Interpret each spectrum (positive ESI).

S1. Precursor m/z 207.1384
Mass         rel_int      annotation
79.0544      7            C6H7+
81.0337      7            C5H5O+
81.0701      9            C6H9+
91.0544      7            C7H7+
93.0699      8            C7H9+
95.0492      20           C6H7O+
95.0855      10           C7H11+
97.0648      9            C6H9O+
105.0699     17           C8H9+
107.0857     8            C8H11+
109.0649     11           C7H9O+
109.1013     8            C8H13+
111.0806     10           C7H11O+
119.0490     7            C8H7O+
119.0855     19           C9H11+
121.1012     21           C9H13+
123.0441     49           C7H7O2+
133.1012     100          C10H13+
137.0597     13           C8H9O2+
137.0961     11           C9H13O+
145.1011     8            C11H13+
147.1169     19           C11H15+
156.0931     9
161.1326     25           C12H17+
163.1118     16           C11H15O+
171.1169     12           C13H15+
189.1274     28           C13H17O+
207.1380     76           C13H19O2+ precursor
Result: Composition C13H19O2+; not identified further. Eluted at 2.3 min.

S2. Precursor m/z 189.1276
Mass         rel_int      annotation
81.0699      1
88.9526      2
91.0541      2            C7H7+
93.0697      2            C7H9+
96.0457      1
97.0848      1
105.0698     7            C8H9+
107.0855     2
119.0487     2            C8H7O+
119.0854     13           C9H11+
121.1001     1
131.0860     1
133.1013     13           C10H13+
135.0801     2            C9H11O+
143.0852     3            C11H11+
145.1015     1
147.0804     7            C10H11O+
147.1171     13           C11H15+
156.0934     22           C12H12+•
159.0803     6            C11H11O+
159.1167     7            C12H15+
160.0879     2
161.0960     8            C11H13O+
161.1328     15           C12H17+
167.1311     1
171.1169     38           C13H15+
174.1040     42           C12H14O+•
189.1272     100          C13H17O+ precursor
Result: Composition C13H17O+; not identified further. Eluted at 2.3 min.

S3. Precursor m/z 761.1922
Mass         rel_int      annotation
151.0391     100          C8H7O3+
169.0497     9            C8H9O4+
188.1250     2
279.1088     3
295.0811     9            C14H15O7+
299.0547     32           C16H11O6+
311.0539     3
325.0716     4            C18H13O6+
329.0655     68           C17H13O7+
330.9465     3
353.0664     27           C19H13O7+
365.0637     3
377.0639     3
383.0761     13           C20H15O8+
395.0751     5            C21H15O8+
413.0877     10           C21H17O9+
431.1002     11
449.1078     10           C21H21O11+
484.9167     3
Result: C35H37O19+; most likely C35H36O19 as [M+H]+. No structure assigned. Eluted at 2.3 min.
Structure candidates for C35H36O19 [M+H]+, most likely first: 0.16 COc1cc(C(=O)OCC2OC(OC3C(c4c(O)cc5oc(-c6ccc(O)c(O)c6)cc(=O)c5c4O)OC(CO)C(O)C3O)C(O)C(O)C2O)ccc1O (in silico); 0.06 COc1cc(C(=O)OCC2OC(Oc3cc4oc(-c5ccc(O)c(O)c5)cc(=O)c4c(O)c3C3OC(CO)C(O)C(O)C3O)C(O)C(O)C2O)ccc1O (in silico); 0.78 something else

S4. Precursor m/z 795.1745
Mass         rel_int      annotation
162.1701     2
163.0391     16           C9H7O3+
321.0378     5            C16H10NaO6+
325.0206     3
365.0859     3
435.0691     4            C21H16NaO9+
453.0796     29           C21H18NaO10+
471.0885     13           C21H20NaO11+
675.1449     3
795.1748     100          C36H36NaO19+ precursor
Result: C36H36NaO19+; most likely C36H36O19 as [M+Na]+. No structure assigned. Eluted at 2.3 min.
Structure candidates for C36H36O19 [M+Na]+, most likely first: 0.18 O=C(C=Cc1ccc(O)c(O)c1)OCC1OC(OC2C(c3c(O)cc4oc(-c5ccc(O)c(O)c5)cc(=O)c4c3O)OC(CO)C(O)C2O)C(O)C(O)C1O (in silico); 0.03 O=C(C=Cc1ccc(O)c(O)c1)OCC1OC(Oc2cc3oc(-c4ccc(O)c(O)c4)cc(=O)c3c(O)c2C2OC(CO)C(O)C(O)C2O)C(O)C(O)C1O (in silico); 0.79 something else

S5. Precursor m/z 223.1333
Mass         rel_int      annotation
81.0700      4
83.0493      4
87.0442      24           C4H7O2+
91.0543      5            C7H7+
93.0699      8            C7H9+
95.0491      3
101.0234     3
105.0699     4
107.0855     4            C8H11+
109.0648     31           C7H9O+
109.1012     5            C8H13+
119.0856     4            C9H11+
121.0648     42           C8H9O+
121.1011     6            C9H13+
122.0725     3
135.0804     3
135.1168     3
137.0961     100          C9H13O+
145.1011     3
149.0598     8            C9H9O2+
149.0962     6            C10H13O+
159.1170     6            C12H15+
163.0754     4
163.1118     7            C11H15O+
177.1275     6            C12H17O+
187.1117     3
205.1223     4
223.1331     12           C13H19O3+ precursor
Result: Composition C13H19O3+; not identified further. Eluted at 2.3 min.

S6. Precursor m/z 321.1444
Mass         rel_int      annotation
94.0651      2
122.0600     18           C7H8NO+
136.0757     16           C8H10NO+
164.0707     100          C9H10NO2+
182.0813     64           C9H12NO3+
Result: Composition C16H21N2O5+; not identified further. Eluted at 2.3 min.

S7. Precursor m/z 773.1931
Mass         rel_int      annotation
81.0337      2
117.0334     2
135.0441     4            C8H7O2+
145.0285     5            C9H5O2+
163.0391     100          C9H7O3+
287.0545     4
299.0547     29           C16H11O6+
307.0810     6            C15H15O7+
311.0549     3
325.0712     3
329.0656     49           C17H13O7+
339.0867     4
353.0657     22           C19H13O7+
365.0654     4
377.0659     4            C21H13O7+
383.0763     10           C20H15O8+
395.0764     9            C21H15O8+
413.0869     8            C21H17O9+
431.0972     12           C21H19O10+
449.1078     13           C21H21O11+
Result: C36H37O19+; most likely C36H36O19 as [M+H]+. No structure assigned. Class: Flavonoids. Eluted at 2.3 min.
Structure candidates for C36H36O19 [M+H]+, most likely first: 0.14 O=C(C=Cc1ccc(O)c(O)c1)OCC1OC(OC2C(c3c(O)cc4oc(-c5ccc(O)c(O)c5)cc(=O)c4c3O)OC(CO)C(O)C2O)C(O)C(O)C1O (in silico); 0.06 O=C(C=Cc1ccc(O)c(O)c1)OCC1OC(Oc2cc3oc(-c4ccc(O)c(O)c4)cc(=O)c3c(O)c2C2OC(CO)C(O)C(O)C2O)C(O)C(O)C1O (in silico); 0.80 something else

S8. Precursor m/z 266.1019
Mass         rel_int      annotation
84.0809      18           C5H10N+
120.0807     5            C8H10N+
130.0863     100          C6H12NO2+
137.0234     58           C7H5O3+
Result: C13H16NO5+; most likely C13H15NO5 as [M+H]+. No structure assigned. Eluted at 2.3 min.
Structure candidates for C13H15NO5 [M+H]+, most likely first: 0.16 1-(2,4-dihydroxybenzoyl)piperidine-2-carboxylic acid, O=C(O)C1CCCCN1C(=O)c1ccc(O)cc1O; 0.04 1-(2,5-dihydroxybenzoyl)piperidine-2-carboxylic acid, O=C(O)C1CCCCN1C(=O)c1cc(O)ccc1O; 0.04 CC1(C(=O)O)CCCN1C(=O)c1ccc(O)cc1O; 0.04 1-(2,3-dihydroxybenzoyl)piperidine-2-carboxylic acid, O=C(O)C1CCCCN1C(=O)c1cccc(O)c1O; 0.72 something else

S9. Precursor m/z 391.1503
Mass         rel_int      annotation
120.0809     60           C8H10N+
121.0885     4
138.0913     32           C8H12NO+
149.0235     34           C8H5O3+
150.0919     7            C9H12NO+
166.0864     13           C9H12NO2+
174.0907     21           C11H12NO+
192.1015     10           C11H14NO2+
202.0860     12           C12H12NO2+
220.0972     36           C12H14NO3+
267.1123     8            C16H15N2O2+
268.0967     20           C16H14NO3+
285.1231     8            C16H17N2O3+
295.1077     9            C17H15N2O3+
296.0912     8            C17H14NO4+
299.1012     4
300.1214     7
313.1186     51           C17H17N2O4+
331.1286     100          C17H19N2O5+
341.1136     97           C18H17N2O5+
345.1455     31           C18H21N2O5+
349.1400     69           C17H21N2O6+
359.1241     78           C18H19N2O6+
363.1554     30           C18H23N2O6+
373.1400     29           C19H21N2O6+
374.1239     30           C19H20NO7+
377.1349     45           C18H21N2O7+
391.1483     11           C19H23N2O7+ precursor
Result: C19H23N2O7+; most likely C19H22N2O7 as [M+H]+. No structure assigned. Eluted at 2.3 min.

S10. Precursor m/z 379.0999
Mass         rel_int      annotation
203.0521     70           C6H12NaO6+
335.1112     37           C15H20NaO7+
379.0998     100          C16H20NaO9+ precursor
Result: C16H20NaO9+; most likely C16H20O9 as [M+Na]+. No structure assigned. This ion alone may not settle the call. Eluted at 2.3 min.

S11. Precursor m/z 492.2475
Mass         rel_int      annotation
81.0338      3
85.0285      5            C4H5O2+
95.0857      5            C7H11+
99.0443      5            C5H7O2+
105.0700     5            C8H9+
107.0853     6            C8H11+
109.1013     15           C8H13+
119.0857     35           C9H11+
121.1006     5            C9H13+
125.1070     6
127.0393     6            C6H7O3+
131.0857     3
133.1012     42           C10H13+
135.1170     6            C10H15+
147.1170     16           C11H15+
149.1323     7            C11H17+
173.1326     13           C13H17+
175.1482     100          C13H19+
177.0543     15           C10H9O3+
191.1432     30           C13H19O+
207.0657     34           C11H11O4+
209.1145     3
209.1536     20           C13H21O2+
396.7035     4
440.5320     4
Result: C22H38NO11+; most likely C22H34O11 as [M+NH4]+. No structure assigned. Eluted at 2.3 min.

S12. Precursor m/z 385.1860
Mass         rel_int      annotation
85.0286      4
87.0442      16           C4H7O2+
91.0542      2
93.0701      3
95.0492      2
105.0699     2
109.0648     13           C7H9O+
121.0648     22           C8H9O+
121.1011     4            C9H13+
137.0961     76           C9H13O+
149.0598     7            C9H9O2+
149.0962     4            C10H13O+
159.1169     5            C12H15+
163.0751     3
163.1120     6            C11H15O+
177.1273     8            C12H17O+
187.1121     3
205.1226     7            C13H17O2+
223.1331     100          C13H19O3+
385.1835     8            C19H29O8+ precursor
Result: C19H29O8+; most likely C19H28O8 as [M+H]+. No structure assigned. Eluted at 2.3 min.
Structure candidates for C19H28O8 [M+H]+, most likely first: 0.10 CC1=CC(=O)CC(C)(C)C1C=CC(=O)COC1OC(CO)C(O)C(O)C1O (in silico); 0.07 Excoecarioside B, CC1C=CC2(O1)C(COC1OC(CO)C(O)C(O)C1O)=CC(=O)CC2(C)C; 0.83 something else

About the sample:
Source: Cucumis melo
Mass spectrometer: Q Exactive
Treatment: Pseudomonas 1606
Material: leaf 4
Study: bacterized plants
